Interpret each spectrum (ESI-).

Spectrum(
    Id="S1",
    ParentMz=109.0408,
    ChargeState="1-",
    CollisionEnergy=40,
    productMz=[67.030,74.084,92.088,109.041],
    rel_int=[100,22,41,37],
    annotation=["C3H3N2-","","","precursor"]
)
Ion C5H5N2O-, likely [M-H]- of C5H6N2O; structure open. RT = 548 s.
Possible structures for C5H6N2O [M-H]- (probability): 1-Acetylimidazole, CC(=O)n1ccnc1, p=36% | not listed, p=64%

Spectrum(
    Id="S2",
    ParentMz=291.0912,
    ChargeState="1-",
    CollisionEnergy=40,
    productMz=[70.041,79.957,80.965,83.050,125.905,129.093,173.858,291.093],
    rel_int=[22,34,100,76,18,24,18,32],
    annotation=["","","HO3S-","C5H7O-","","C7H13O2-","","precursor"]
)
Ion C12H19O6S-, likely [M-H]- of C12H20O6S; structure open. RT = 549 s

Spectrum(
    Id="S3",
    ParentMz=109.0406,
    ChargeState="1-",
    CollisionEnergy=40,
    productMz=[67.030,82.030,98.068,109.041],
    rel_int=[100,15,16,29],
    annotation=["C3H3N2-","C4H4NO-","","precursor"]
)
Ion C5H5N2O-, likely [M-H]- of C5H6N2O; structure open. RT = 559 s.
Possible structures for C5H6N2O [M-H]- (probability): 1-Acetylimidazole, CC(=O)n1ccnc1, p=30% | not listed, p=70%

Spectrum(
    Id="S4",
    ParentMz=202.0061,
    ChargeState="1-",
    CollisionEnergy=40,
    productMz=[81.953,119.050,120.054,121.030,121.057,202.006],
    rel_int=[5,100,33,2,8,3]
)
Unknown. RT = 564 s

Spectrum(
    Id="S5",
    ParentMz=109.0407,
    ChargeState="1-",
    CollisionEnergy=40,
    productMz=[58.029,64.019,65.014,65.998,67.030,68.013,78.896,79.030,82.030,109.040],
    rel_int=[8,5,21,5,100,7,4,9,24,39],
    annotation=["","C4H2N-","C3HN2-","C3NO-","C3H3N2-","C3H2NO-","","C4H3N2-","C4H4NO-","precursor"]
)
Ion C5H5N2O-, likely [M-H]- of C5H6N2O; structure open. RT = 569 s.
Possible structures for C5H6N2O [M-H]- (probability): N-[(Z)-2-cyanoethenyl]acetamide, CC(=O)NC=CC#N, p=30% | N-(1-cyanoethenyl)acetamide, C=C(C#N)NC(C)=O, p=8% | 1-acetylaziridine-2-carbonitrile, CC(=O)N1CC1C#N, p=4% | 2-(2,5-dihydro-1,2-oxazol-3-yl)acetonitrile, N#CCC1=CCON1, p=3% | not listed, p=55%

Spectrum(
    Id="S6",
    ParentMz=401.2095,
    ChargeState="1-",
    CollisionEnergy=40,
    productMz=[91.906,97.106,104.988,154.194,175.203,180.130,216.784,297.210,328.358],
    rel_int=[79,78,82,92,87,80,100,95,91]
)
Not annotated. RT = 572 s

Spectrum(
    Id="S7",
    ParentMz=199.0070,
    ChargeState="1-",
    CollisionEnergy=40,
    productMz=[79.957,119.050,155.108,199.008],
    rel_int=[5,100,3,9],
    annotation=["","C8H7O-","","precursor"]
)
Ion C8H7O4S-, likely [M-H]- of C8H8O4S; structure open. Class: Organic sulfuric acids and derivatives. RT = 573 s.
Possible structures for C8H8O4S [M-H]- (probability): (3-ethenylphenyl)oxidanesulfonic acid, C=Cc1cccc(OS(=O)(=O)O)c1, p=19% | 4-vinylphenol sulfate, C=Cc1ccc(OS(=O)(=O)O)cc1, p=10% | 2-phenylethenyl hydrogen sulfate, O=S(=O)(O)OC=Cc1ccccc1, p=4% | not listed, p=67%

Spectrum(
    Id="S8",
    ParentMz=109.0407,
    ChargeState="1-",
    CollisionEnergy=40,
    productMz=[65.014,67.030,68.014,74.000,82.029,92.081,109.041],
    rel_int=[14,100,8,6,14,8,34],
    annotation=["C3HN2-","C3H3N2-","C3H2NO-","","C4H4NO-","","precursor"]
)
Ion C5H5N2O-, likely [M-H]- of C5H6N2O; structure open. RT = 580 s.
Possible structures for C5H6N2O [M-H]- (probability): N-[(Z)-2-cyanoethenyl]acetamide, CC(=O)NC=CC#N, p=43% | N-(1-cyanoethenyl)acetamide, C=C(C#N)NC(C)=O, p=8% | not listed, p=49%

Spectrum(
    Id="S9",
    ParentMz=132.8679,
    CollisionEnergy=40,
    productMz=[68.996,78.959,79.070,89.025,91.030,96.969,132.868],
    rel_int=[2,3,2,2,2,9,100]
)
No annotation. RT = 584 s

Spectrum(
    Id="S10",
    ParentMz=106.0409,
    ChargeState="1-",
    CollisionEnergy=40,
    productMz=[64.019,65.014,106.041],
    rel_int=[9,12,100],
    annotation=["C4H2N-","C3HN2-","precursor"]
)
Ion C5H4N3-, likely [M-H]- of C5H5N3; structure open. RT = 584 s.
Possible structures for C5H5N3 [M-H]- (probability): 2-(1-aminoethylidene)propanedinitrile, CC(N)=C(C#N)C#N, p=6% | CC(CC#N)=NC#N (in silico), p=5% | not listed, p=89%

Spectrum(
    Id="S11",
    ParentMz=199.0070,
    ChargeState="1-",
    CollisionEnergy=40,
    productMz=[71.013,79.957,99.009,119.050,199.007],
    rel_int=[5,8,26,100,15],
    annotation=["C3H3O2-","","C4H3O3-","C8H7O-","precursor"]
)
Ion C8H7O4S-, likely [M-H]- of C8H8O4S; structure open. Class: Organic sulfuric acids and derivatives. RT = 584 s.
Possible structures for C8H8O4S [M-H]- (probability): (3-ethenylphenyl)oxidanesulfonic acid, C=Cc1cccc(OS(=O)(=O)O)c1, p=19% | 4-vinylphenol sulfate, C=Cc1ccc(OS(=O)(=O)O)cc1, p=10% | 2-phenylethenyl hydrogen sulfate, O=S(=O)(O)OC=Cc1ccccc1, p=4% | not listed, p=67%

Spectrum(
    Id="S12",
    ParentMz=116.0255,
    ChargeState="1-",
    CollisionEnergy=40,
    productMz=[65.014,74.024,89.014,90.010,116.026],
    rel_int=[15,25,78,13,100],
    annotation=["","","","C4N3-","precursor"]
)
Ion C6H2N3-, likely [M-H]- of C6H3N3; structure open. RT = 590 s.
Possible structures for C6H3N3 [M-H]- (probability): prop-1-ene-1,1,3-tricarbonitrile, N#CCC=C(C#N)C#N, p=11% | 1H-pyrrole-3,4-dicarbonitrile, N#Cc1c[nH]cc1C#N, p=4% | 1H-pyrrole-2,3-dicarbonitrile, N#Cc1cc[nH]c1C#N, p=3% | not listed, p=82%

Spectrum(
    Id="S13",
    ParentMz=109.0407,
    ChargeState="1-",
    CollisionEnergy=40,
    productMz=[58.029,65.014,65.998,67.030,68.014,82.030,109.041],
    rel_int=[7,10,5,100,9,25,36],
    annotation=["","C3HN2-","C3NO-","C3H3N2-","C3H2NO-","C4H4NO-","precursor"]
)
Ion C5H5N2O-, likely [M-H]- of C5H6N2O; structure open. RT = 590 s.
Possible structures for C5H6N2O [M-H]- (probability): N-[(Z)-2-cyanoethenyl]acetamide, CC(=O)NC=CC#N, p=30% | N-(1-cyanoethenyl)acetamide, C=C(C#N)NC(C)=O, p=12% | 1-Acetylimidazole, CC(=O)n1ccnc1, p=4% | not listed, p=54%

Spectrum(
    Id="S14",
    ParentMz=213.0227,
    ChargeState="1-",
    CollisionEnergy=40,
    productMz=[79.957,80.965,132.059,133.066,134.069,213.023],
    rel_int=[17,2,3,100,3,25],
    annotation=["","","","C9H9O-","","precursor"]
)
The ion is C9H9O4S-. Class: Organic sulfuric acids and derivatives. RT = 594 s

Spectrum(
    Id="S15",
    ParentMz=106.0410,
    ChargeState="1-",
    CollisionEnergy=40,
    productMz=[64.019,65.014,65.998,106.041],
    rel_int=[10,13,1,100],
    annotation=["C4H2N-","C3HN2-","","precursor"]
)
Ion C5H4N3-, likely [M-H]- of C5H5N3; structure open. RT = 595 s

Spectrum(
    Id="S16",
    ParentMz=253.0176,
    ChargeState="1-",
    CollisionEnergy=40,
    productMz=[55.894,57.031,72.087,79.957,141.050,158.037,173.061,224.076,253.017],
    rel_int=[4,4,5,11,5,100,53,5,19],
    annotation=["","","","","","C10H6O2-•","C11H9O2-","","precursor"]
)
Ion C11H9O5S-, likely [M-H]- of C11H10O5S; structure open. Class: Naphthalenes. RT = 597 s

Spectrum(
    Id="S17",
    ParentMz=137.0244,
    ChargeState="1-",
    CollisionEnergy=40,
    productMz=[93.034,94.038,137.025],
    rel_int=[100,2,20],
    annotation=["C6H5O-","","precursor"]
)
Ion C7H5O3-, likely [M-H]- of C7H6O3; structure open. RT = 598 s.
Possible structures for C7H6O3 [M-H]- (probability): Salicylic acid, O=C(O)c1ccccc1O, p=18% | 4-Hydroxybenzoic acid, O=C(O)c1ccc(O)cc1, p=18% | 3-hydroxybenzoic acid, O=C(O)c1cccc(O)c1, p=5% | not listed, p=59%

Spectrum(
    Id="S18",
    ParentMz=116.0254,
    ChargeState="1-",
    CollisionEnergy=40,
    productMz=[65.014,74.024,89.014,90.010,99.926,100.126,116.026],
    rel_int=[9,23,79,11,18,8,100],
    annotation=["","","","C4N3-","","","precursor"]
)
Ion C6H2N3-, likely [M-H]- of C6H3N3; structure open. RT = 600 s.
Possible structures for C6H3N3 [M-H]- (probability): prop-1-ene-1,1,3-tricarbonitrile, N#CCC=C(C#N)C#N, p=11% | 1H-pyrrole-3,4-dicarbonitrile, N#Cc1c[nH]cc1C#N, p=4% | 1H-pyrrole-2,3-dicarbonitrile, N#Cc1cc[nH]c1C#N, p=3% | not listed, p=82%

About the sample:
Organism or sample type: Canis lupus familiaris
Instrument: Thermo Q Exactive Orbitrap
Preparation in this study: Serum (100 µL) precipitated with 8:1:1 acetonitrile:methanol:acetone, dried, reconstituted in 0.1% formic acid; reversed-phase C18-PFP UHPLC, Q Exactive Orbitrap, positive and negative ESI separate injections.
Material: serum
This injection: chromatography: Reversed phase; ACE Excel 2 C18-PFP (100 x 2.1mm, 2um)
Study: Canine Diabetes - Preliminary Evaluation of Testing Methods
